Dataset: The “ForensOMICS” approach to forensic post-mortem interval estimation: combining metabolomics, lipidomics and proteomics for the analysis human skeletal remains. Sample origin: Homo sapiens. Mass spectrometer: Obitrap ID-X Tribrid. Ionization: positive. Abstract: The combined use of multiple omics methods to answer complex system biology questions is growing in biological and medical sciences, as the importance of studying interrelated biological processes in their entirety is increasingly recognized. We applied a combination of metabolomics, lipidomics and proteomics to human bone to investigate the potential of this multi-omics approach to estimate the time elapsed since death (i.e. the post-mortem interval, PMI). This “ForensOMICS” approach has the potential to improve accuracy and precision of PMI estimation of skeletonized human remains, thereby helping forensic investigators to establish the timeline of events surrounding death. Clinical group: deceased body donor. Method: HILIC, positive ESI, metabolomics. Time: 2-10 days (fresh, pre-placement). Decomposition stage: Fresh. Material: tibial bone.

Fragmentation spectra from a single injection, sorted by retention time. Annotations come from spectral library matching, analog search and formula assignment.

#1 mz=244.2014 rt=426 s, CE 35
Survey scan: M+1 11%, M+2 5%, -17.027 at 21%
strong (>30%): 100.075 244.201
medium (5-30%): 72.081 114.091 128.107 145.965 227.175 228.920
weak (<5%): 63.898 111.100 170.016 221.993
Assigned ions: 114.091 C6H12NO+, 100.075 C5H10NO+. Likely formula C12H25N3O2 ([M+H]+, ion C12H26N3O2+). Confidence 0.92.
Ranked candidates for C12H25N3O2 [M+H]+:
- CCC(=O)NCCCCNCCCNC(C)=O (in silico), p=0.11
- CCC(=O)NCCCNCCCCNC(C)=O (in silico), p=0.05
- none of these, p=0.84

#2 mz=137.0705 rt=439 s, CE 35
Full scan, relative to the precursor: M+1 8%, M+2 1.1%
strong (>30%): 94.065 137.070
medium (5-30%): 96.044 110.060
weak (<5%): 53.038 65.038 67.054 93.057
The precursor loses CHN (hydrogen cyanide) to 110.060, CHNO (isocyanic acid) to 94.065. [M]+ of 1-Methylnicotinamide (C7H9N2O); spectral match. C[n+]1cccc(C(N)=O)c1 No standard was run, so an isomer is possible.

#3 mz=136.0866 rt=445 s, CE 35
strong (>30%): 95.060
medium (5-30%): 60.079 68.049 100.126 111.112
Main product ions: 95.060 C5H7N2+, 68.049 C4H6N+. Composition C7H10N3+; not identified further. Confidence 1.00.

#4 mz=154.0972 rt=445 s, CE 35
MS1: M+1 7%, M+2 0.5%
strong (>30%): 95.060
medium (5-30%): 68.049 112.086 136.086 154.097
Assigned ions: 112.086 C5H10N3+, 95.060 C5H7N2+. [M+H]+ of N-Acetylhistamine (C7H11N3O); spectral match. N(CCc1cnc[nH]1)=C(C)O

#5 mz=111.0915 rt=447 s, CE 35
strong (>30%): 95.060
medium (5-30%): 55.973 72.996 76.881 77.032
Composition C6H11N2+; not identified further. Confidence 0.97.

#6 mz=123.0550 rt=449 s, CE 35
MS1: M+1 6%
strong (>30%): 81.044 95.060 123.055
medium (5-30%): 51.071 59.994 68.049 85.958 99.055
Fragment formulas: 95.060 C5H7N2+, 81.044 C4H5N2+, 68.049 C4H6N+. Composition C6H7N2O+; not identified further. Confidence 1.00.

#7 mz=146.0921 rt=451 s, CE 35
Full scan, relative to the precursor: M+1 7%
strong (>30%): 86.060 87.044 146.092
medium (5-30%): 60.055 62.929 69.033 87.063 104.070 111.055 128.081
Fragment formulas: 87.044 C4H7O2+, 86.060 C4H8NO+. Likely formula C5H11N3O2 ([M+H]+, ion C5H12N3O2+). Confidence 0.99.
Ranked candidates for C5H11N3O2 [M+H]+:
- 4-guanidinobutanoic acid, NC(N)=NCCCC(=O)O, p=0.40
- 4-(hydrazinylmethylideneamino)butanoic acid, NN=CNCCCC(=O)O, p=0.09
- none of these, p=0.51

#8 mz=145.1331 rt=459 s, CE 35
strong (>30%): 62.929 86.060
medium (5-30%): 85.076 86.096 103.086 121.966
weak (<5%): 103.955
Fragments: 103.086 C4H11N2O+, 86.096 C5H12N+, 86.060 C4H8NO+, 85.076 C4H9N2+. Likely formula C7H16N2O ([M+H]+, ion C7H17N2O+). Confidence 0.94.

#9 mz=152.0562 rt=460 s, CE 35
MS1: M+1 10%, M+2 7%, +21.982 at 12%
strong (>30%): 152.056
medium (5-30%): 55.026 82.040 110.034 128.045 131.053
Peaks explained: 110.034 C4H4N3O+, 82.040 C3H4N3+. Composition C5H6N5O+; not identified further. Confidence 1.00.

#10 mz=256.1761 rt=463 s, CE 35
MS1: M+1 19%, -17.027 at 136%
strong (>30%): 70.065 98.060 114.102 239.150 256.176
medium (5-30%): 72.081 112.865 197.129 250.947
Fragment formulas: 98.060 C5H8NO+, 70.065 C4H8N+. Likely formula C11H21N5O2 ([M+H]+, ion C11H22N5O2+). Confidence 0.97.
Ranked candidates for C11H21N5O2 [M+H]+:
- NC(N)=NCCCCNC(=O)C1CCCN1C=O, p=0.34
- none of these, p=0.66

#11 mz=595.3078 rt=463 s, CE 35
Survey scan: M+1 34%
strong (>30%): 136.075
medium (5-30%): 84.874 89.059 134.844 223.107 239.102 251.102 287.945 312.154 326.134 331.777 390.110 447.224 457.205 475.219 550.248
Likely formula C27H39N5O9 ([M+NH4]+, ion C27H43N6O9+). Confidence 0.95.

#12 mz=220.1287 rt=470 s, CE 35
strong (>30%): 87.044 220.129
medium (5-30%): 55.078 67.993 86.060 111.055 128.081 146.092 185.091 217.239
Fragment formulas: 87.044 C4H7O2+, 86.060 C4H8NO+. Likely formula C8H17N3O4 ([M+H]+, ion C8H18N3O4+). Confidence 0.98.
Ranked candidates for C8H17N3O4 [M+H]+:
- NC(N)=NCCCC(=O)OCC(O)CO (in silico), p=0.19
- NC(N)=NCCCC(=O)OC(CO)CO (in silico), p=0.04
- none of these, p=0.77
